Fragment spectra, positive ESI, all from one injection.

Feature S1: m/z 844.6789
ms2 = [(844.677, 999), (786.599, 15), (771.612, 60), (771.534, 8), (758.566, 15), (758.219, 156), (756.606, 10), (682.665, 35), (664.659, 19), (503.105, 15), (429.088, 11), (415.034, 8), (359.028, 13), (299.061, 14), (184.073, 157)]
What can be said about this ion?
Fragments: 786.599 C44H85NO8P+, 758.566 C42H81NO8P+, 664.659 C43H86NO3+, 184.073 C5H15NO4P+. Fragments are those of a phosphatidylcholine. Mass fits PC 40:1, C48H94NO8P, as [M+H]+. Sum composition; the individual chains are not resolved. Retention 8.5 min.

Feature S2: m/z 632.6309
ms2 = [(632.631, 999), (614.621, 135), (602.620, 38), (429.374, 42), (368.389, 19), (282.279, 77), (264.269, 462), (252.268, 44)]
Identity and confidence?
Fragment formulas: 614.621 C42H80NO+, 264.269 C18H34N+. The ion is C42H82NO2+. Class: Sphingolipids. (p = 1.00). Retention 8.9 min.

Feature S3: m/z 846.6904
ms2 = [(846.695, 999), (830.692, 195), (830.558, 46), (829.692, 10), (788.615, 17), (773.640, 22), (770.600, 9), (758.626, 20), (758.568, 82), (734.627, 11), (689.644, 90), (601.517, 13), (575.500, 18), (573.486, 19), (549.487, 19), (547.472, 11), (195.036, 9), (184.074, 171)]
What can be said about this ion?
Assigned ions: 773.640 C45H90O7P+, 758.626 C47H85NO4P+, 689.644 C45H85O4+, 184.074 C5H15NO4P+. Lipid: PC 40:0 (C48H96NO8P, [M+H]+). Retention 8.9 min.

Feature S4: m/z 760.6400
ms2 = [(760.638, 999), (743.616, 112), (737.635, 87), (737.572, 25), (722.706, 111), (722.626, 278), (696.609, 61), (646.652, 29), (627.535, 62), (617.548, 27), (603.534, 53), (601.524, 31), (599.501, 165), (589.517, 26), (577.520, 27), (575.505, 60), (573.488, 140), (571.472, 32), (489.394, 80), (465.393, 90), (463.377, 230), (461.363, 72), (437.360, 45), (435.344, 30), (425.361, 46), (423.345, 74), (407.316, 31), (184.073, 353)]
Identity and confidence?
Main product ions: 573.488 C37H65O4+, 463.377 C29H51O4+. Level 3: TG 44:4 | C47H82O6 | [M+NH4]+. Retention 9.0 min.

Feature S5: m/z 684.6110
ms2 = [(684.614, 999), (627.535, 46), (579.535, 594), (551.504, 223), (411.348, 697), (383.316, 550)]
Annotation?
Assigned ions: 579.535 C37H71O4+, 551.504 C35H67O4+, 411.348 C25H47O4+, 383.316 C23H43O4+. [M+NH4]+ of TG 38:0, C41H78O6 (rule-based lipid annotation). Retention 9.2 min.

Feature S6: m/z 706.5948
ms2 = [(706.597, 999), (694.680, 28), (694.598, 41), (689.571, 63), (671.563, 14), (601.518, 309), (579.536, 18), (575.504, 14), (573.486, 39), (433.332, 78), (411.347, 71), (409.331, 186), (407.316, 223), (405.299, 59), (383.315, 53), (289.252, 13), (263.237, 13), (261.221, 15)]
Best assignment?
Peaks explained: 689.571 C43H77O6+, 601.518 C39H69O4+, 433.332 C27H45O4+, 411.347 C25H47O4+, 409.331 C25H45O4+, 407.316 C25H43O4+. [M+NH4]+ of TG 40:3, C43H76O6 (rule-based lipid annotation). Retention 8.6 min.

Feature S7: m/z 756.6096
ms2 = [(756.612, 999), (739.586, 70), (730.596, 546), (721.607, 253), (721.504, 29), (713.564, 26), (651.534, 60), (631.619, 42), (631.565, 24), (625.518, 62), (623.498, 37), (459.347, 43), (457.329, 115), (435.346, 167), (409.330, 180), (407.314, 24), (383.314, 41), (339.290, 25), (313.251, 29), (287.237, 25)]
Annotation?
Fragments: 739.586 C47H79O6+, 730.596 C45H80NO6+, 435.346 C27H47O4+, 409.330 C25H45O4+. Formula only (level 4): ion C47H82NO6+; adduct uncertain. Retention 8.5 min.

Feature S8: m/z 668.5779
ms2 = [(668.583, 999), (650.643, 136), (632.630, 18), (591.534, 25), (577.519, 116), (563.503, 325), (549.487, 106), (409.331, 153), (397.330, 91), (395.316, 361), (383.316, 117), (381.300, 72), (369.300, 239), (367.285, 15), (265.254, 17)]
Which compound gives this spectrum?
Main product ions: 563.503 C36H67O4+, 395.316 C24H43O4+. The ion is C40H78NO6+. Class: Glycerolipids. (p = 0.97). Retention 8.6 min.

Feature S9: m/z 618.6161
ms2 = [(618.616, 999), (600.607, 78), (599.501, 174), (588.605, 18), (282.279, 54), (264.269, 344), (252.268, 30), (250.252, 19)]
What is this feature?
Peaks explained: 600.607 C41H78NO+, 282.279 C18H36NO+, 264.269 C18H34N+, 252.268 C17H34N+, 250.252 C17H32N+. The ion is C41H80NO2+. Class: Sphingolipids. (p = 0.99). Retention 8.7 min.

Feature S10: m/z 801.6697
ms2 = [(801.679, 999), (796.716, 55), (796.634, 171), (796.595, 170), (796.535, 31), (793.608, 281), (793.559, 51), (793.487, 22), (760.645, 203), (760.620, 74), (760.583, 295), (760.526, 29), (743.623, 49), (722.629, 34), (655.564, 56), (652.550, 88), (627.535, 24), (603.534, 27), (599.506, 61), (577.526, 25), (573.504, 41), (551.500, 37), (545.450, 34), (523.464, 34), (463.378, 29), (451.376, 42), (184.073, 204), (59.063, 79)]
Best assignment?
Unknown. Retention 9.0 min.

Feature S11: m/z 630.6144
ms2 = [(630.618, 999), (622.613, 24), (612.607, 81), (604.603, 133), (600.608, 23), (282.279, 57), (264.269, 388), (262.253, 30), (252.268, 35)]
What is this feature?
Assigned ions: 604.603 C40H78NO2+, 264.269 C18H34N+. The ion is C42H80NO2+. Class: Sphingolipids. (p = 1.00). Retention 8.5 min.

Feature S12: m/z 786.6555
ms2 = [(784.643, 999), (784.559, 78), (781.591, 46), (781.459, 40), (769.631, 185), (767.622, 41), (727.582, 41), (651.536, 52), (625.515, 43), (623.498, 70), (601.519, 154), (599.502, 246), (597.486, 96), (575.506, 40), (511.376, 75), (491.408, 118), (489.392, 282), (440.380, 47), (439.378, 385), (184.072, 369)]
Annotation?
Precursor ion composition C49H88NO6+; no structure assigned. Retention 9.1 min.

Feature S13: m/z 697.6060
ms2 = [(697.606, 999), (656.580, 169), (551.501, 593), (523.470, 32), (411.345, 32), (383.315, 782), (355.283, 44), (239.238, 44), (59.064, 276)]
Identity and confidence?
The ion is C41H81N2O6+. This ion alone may not settle the call. (p = 0.92). Retention 8.7 min.

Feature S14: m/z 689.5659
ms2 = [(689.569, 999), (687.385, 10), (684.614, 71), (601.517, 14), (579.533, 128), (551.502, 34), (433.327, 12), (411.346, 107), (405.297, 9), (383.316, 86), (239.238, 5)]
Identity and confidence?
Assigned ions: 433.327 C25H46NaO4+, 383.316 C23H43O4+. C41H78NaO6+; most likely C41H78O6 as [M+Na]+. No structure assigned. Class: Glycerolipids. (p = 0.92). Retention 9.2 min.

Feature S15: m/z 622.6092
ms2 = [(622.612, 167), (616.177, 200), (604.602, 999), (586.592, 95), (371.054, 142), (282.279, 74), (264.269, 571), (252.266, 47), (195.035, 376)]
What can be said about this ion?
Fragment formulas: 604.602 C40H78NO2+, 264.269 C18H34N+. Fragments are those of a ceramide. Mass fits Cer 18:1;O2/22:0, C40H79NO3, as [M+H]+. Retention 8.5 min.

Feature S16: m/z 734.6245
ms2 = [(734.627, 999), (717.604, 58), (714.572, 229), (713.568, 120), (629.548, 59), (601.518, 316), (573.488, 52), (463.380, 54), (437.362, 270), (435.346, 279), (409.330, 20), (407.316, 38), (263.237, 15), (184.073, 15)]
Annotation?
Main product ions: 629.548 C41H73O4+, 601.518 C39H69O4+, 437.362 C27H49O4+, 435.346 C27H47O4+. [M+NH4]+ of TG 42:3, C45H80O6 (rule-based lipid annotation). Retention 8.9 min.

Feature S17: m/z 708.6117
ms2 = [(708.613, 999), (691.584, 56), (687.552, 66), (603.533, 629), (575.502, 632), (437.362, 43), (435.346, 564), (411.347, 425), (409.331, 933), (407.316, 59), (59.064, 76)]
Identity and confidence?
Fragments: 603.533 C39H71O4+, 575.502 C37H67O4+, 435.346 C27H47O4+, 411.347 C25H47O4+, 409.331 C25H45O4+, 407.316 C25H43O4+. triacylglycerol; TG 40:2; C43H78O6; [M+NH4]+. Only the total of carbons and double bonds is known. Retention 8.9 min.

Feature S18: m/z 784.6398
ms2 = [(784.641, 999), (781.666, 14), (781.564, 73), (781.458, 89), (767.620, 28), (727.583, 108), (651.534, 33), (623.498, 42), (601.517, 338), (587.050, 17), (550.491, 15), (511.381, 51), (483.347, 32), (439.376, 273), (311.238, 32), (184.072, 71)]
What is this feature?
Peaks explained: 601.517 C39H69O4+, 511.381 C33H51O4+, 439.376 C27H51O4+. triacylglycerol; TG 46:6; C49H82O6; [M+NH4]+. Retention 9.1 min.

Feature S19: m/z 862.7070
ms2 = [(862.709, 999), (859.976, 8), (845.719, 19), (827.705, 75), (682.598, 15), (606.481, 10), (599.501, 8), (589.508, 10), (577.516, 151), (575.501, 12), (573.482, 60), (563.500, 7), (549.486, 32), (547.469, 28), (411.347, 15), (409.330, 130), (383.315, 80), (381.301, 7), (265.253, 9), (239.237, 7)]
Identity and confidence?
Lipid HexCer 44:1;O2 (C50H97NO8, [M+Na]+); chains and positions are not fixed. This ion alone may not settle the call. (p = 0.90). Retention 8.8 min.

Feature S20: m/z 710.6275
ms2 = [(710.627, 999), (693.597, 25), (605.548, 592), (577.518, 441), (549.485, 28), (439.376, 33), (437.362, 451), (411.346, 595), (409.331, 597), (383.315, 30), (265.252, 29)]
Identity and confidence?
Peaks explained: 411.346 C25H47O4+, 409.331 C25H45O4+. [M+NH4]+ of TG 40:1, C43H80O6 (rule-based lipid annotation). Retention 9.2 min.

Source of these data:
Species: Rattus norvegicus
Preparation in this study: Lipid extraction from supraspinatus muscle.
This injection: health: rotator cuff tear; material: supraspinatus muscle; setting: left shoulder; time: 60 days after surgery
Dataset: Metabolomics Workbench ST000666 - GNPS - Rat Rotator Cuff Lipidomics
